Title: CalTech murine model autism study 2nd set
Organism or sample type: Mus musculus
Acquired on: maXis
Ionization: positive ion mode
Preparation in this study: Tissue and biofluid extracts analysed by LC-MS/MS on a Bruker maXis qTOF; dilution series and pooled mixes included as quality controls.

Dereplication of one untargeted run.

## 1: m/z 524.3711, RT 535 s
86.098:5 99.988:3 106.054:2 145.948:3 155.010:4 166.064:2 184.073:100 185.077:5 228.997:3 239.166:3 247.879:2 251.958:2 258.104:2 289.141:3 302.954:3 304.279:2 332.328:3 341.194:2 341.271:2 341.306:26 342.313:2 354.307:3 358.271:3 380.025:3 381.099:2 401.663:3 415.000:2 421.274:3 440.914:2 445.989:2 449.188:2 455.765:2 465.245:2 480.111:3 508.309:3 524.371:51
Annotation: Composition C26H55NO7P+; not identified further. (p = 1.00).
Assigned peaks: 86.098 = C5H12N+; 184.073 = C5H15NO4P+; 341.306 = C21H41O3+; 524.371 = precursor

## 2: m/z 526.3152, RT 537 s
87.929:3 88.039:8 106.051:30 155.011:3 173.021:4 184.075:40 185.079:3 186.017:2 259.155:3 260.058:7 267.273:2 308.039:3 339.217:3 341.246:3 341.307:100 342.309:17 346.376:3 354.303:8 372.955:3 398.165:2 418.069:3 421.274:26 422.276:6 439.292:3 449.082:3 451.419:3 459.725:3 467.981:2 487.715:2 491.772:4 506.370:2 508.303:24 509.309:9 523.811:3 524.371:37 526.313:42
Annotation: [M+H]+ of LPS 18:0, C24H48NO9P. (p = 0.93).
Assigned peaks: 88.039 = C3H6NO2+; 106.051 = C3H8NO3+; 341.307 = C21H41O3+; 421.274 = C21H42O6P+; 508.303 = C24H47NO8P+ (loss of H2O); 526.313 = precursor

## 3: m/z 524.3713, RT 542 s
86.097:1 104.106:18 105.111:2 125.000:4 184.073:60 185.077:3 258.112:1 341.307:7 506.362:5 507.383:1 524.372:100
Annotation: [M+H]+ of LPC 18:0, C26H54NO7P (rule-based lipid annotation). Branching and the place of the chain on the backbone are not determined.
Assigned peaks: 125.000 = C2H6O4P+; 184.073 = C5H15NO4P+; 341.307 = C21H41O3+; 506.362 = C26H53NO6P+ (loss of H2O); 524.372 = precursor

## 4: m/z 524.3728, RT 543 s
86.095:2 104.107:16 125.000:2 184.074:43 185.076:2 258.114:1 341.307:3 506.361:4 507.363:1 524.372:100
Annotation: lysophosphatidylcholine; LPC 18:0; C26H54NO7P; [M+H]+.
Assigned peaks: 104.107 = C5H14NO+; 125.000 = C2H6O4P+; 184.074 = C5H15NO4P+; 341.307 = C21H41O3+; 506.361 = C26H53NO6P+ (loss of H2O); 524.372 = precursor

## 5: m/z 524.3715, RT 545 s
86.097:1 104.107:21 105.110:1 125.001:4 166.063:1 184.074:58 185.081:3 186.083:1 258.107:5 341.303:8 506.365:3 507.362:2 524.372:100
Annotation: Level 3: LPC 18:0 | C26H54NO7P | [M+H]+.
Assigned peaks: 104.107 = C5H14NO+; 125.001 = C2H6O4P+; 184.074 = C5H15NO4P+; 341.303 = C21H41O3+; 524.372 = precursor

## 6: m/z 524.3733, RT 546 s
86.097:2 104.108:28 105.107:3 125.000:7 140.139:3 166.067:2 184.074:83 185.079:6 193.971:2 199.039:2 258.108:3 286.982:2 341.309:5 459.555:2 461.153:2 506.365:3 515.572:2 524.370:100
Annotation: [M+H]+ of LPC 18:0, C26H54NO7P (rule-based lipid annotation).
Assigned peaks: 104.108 = C5H14NO+; 125.000 = C2H6O4P+; 184.074 = C5H15NO4P+; 524.370 = precursor

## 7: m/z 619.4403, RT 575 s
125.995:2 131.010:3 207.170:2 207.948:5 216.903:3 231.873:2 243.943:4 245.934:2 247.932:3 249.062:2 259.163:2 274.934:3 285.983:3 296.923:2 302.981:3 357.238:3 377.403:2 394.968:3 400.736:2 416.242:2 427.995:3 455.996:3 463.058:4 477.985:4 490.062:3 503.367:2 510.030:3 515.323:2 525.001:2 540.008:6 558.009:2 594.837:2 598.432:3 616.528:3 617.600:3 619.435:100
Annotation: Unknown.

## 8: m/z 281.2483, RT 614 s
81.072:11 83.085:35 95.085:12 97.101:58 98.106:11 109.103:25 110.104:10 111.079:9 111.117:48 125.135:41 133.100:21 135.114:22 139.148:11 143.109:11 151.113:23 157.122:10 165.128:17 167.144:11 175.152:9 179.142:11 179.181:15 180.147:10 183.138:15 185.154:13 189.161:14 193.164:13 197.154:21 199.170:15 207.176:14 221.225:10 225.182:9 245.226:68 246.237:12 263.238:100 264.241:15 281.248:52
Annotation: Composition C18H33O2+; not identified further. Likely class: Fatty Acyls. (p = 1.00).
Assigned peaks: 83.085 = C6H11+; 97.101 = C7H13+; 111.117 = C8H15+; 133.100 = C10H13+; 139.148 = C10H19+; 151.113 = C10H15O+; 157.122 = C9H17O2+; 165.128 = C11H17O+; 167.144 = C11H19O+; 183.138 = C11H19O2+ (loss of C7H14); 185.154 = C11H21O2+ (loss of C7H12); 197.154 = C12H21O2+ (loss of C6H12); 199.170 = C12H23O2+ (loss of C6H10); 221.225 = C16H29+ (loss of C2H4O2); 245.226 = C18H29+ (loss of 2 H2O); 263.238 = C18H31O+ (loss of H2O); 281.248 = precursor

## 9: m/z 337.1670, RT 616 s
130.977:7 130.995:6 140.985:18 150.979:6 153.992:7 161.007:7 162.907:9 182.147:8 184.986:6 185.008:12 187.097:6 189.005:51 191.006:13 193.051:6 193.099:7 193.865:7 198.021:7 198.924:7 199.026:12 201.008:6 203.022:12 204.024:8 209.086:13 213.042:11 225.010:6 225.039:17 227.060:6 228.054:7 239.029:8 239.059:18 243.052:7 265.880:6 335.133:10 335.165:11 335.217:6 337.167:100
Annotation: No confident match or formula.

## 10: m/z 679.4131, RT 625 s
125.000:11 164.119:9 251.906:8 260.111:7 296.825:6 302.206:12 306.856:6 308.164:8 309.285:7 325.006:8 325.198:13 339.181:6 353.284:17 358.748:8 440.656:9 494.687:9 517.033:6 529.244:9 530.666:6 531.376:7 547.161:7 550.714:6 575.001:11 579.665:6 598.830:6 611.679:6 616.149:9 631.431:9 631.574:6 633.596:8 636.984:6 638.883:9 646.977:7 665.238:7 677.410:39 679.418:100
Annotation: Not annotated.

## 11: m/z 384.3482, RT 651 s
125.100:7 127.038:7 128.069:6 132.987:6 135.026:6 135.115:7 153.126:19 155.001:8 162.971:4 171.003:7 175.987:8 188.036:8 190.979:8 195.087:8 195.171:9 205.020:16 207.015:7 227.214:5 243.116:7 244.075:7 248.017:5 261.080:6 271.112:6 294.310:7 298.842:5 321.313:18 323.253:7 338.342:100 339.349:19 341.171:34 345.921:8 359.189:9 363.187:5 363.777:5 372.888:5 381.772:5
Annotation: Composition C23H46NO3+; not identified further. (p = 0.99).
Assigned peaks: 127.038 = C6H7O3+; 338.342 = C22H44NO+ (loss of CH2O2)

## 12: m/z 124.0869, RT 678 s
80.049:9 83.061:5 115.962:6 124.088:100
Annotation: Composition C6H10N3+; not identified further. (p = 0.99).
Assigned peaks: 80.049 = C5H6N+ (loss of CH4N2); 83.061 = C4H7N2+ (loss of C2H3N); 124.088 = precursor

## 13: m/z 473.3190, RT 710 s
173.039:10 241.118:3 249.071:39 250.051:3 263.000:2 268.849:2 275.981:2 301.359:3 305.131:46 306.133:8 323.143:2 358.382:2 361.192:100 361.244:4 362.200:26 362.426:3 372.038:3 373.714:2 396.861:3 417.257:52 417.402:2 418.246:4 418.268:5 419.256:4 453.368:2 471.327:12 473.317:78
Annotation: C29H46O3P+; most likely C29H45O3P as [M+H]+. No structure assigned. Likely class: Benzene and substituted derivatives. (p = 0.91).
Candidates for C29H45O3P [M+H]+, with the chance of each: CC(C)(C)c1ccc(OP(C)(=O)Oc2ccc(C(C)(C)C)cc2C(C)(C)C)c(C(C)(C)C)c1 (0.25); bis(2,4-ditert-butylphenyl) methyl phosphite, COP(Oc1ccc(C(C)(C)C)cc1C(C)(C)C)Oc1ccc(C(C)(C)C)cc1C(C)(C)C (0.14); Cc1cc(C(C)(C)C)c(OP(O)Oc2ccc(C(C)(C)C)cc2C(C)(C)C)c(C(C)(C)C)c1 (0.11); not listed (0.50)
Assigned peaks: 305.131 = C17H22O3P+; 361.192 = C21H30O3P+; 362.200 = C21H31O3P+•; 417.257 = C25H38O3P+ (loss of C4H8); 473.317 = precursor
